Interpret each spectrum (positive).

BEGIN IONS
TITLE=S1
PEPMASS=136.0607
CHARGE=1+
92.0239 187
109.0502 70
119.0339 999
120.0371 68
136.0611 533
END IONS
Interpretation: Main product ions: 119.0339 C5H3N4+, 92.0239 C4H2N3+. Composition C5H6N5+; not identified further. tR 64 s.

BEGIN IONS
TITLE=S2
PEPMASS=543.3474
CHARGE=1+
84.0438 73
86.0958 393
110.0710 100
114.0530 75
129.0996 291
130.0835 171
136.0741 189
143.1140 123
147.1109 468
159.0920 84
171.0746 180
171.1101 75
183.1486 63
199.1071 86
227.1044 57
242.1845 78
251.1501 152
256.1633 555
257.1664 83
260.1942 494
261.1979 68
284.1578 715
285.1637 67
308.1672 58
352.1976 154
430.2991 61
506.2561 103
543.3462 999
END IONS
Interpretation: Fragments: 284.1578 C13H22N3O4+, 260.1942 C12H26N3O3+, 256.1633 C12H22N3O3+. Ion C25H47N6O7+, likely [M+H]+ of C25H46N6O7; structure open. Likely class: Polypeptides. tR 199 s.

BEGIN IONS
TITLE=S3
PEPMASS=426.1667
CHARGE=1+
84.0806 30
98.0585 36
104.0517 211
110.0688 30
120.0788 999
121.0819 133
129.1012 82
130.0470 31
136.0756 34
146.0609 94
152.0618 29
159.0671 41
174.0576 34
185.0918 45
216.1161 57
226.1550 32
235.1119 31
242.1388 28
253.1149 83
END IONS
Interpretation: Main product ions: 146.0609 C6H12NOS+, 120.0788 C8H10N+, 104.0517 C4H10NS+. Ion C19H28N3O6S+, likely [M+H]+ of C19H27N3O6S; structure open. Likely class: Polypeptides. tR 206 s.
Candidates for C19H27N3O6S [M+H]+, with the chance of each: CSCCC(NC(C)=O)C(=O)NC(Cc1ccccc1)C(=O)NC(CO)C(=O)O (in silico) 0.22; none of these 0.78

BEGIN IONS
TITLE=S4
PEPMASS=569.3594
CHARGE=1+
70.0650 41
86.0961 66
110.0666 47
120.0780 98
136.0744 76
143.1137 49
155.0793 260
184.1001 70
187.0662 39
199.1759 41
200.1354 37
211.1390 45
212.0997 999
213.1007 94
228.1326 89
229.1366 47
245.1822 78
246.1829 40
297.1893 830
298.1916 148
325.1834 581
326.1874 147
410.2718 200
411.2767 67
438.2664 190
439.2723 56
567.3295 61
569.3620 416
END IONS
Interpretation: Fragments: 438.2664 C21H36N5O5+, 410.2718 C20H36N5O4+, 228.1326 C10H18N3O3+. Ion C27H49N6O7+, likely [M+H]+ of C27H48N6O7; structure open. Likely class: Polypeptides. tR 229 s.

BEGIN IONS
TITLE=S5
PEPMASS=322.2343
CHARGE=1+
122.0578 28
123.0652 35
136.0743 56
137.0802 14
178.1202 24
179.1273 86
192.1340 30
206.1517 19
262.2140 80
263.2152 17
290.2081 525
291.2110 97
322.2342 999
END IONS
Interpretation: Ion C19H32NO3+, likely [M+H]+ of C19H31NO3; structure open. tR 287 s.

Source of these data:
Source: Mus musculus
MS platform: impact
Preparation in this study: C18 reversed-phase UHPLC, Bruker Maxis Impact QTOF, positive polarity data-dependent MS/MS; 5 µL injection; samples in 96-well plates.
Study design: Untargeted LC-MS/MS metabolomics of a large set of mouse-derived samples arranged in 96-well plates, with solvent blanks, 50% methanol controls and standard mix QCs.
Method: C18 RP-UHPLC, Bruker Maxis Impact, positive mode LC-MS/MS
Keywords: GNPS, Metabolomics, mus musculus
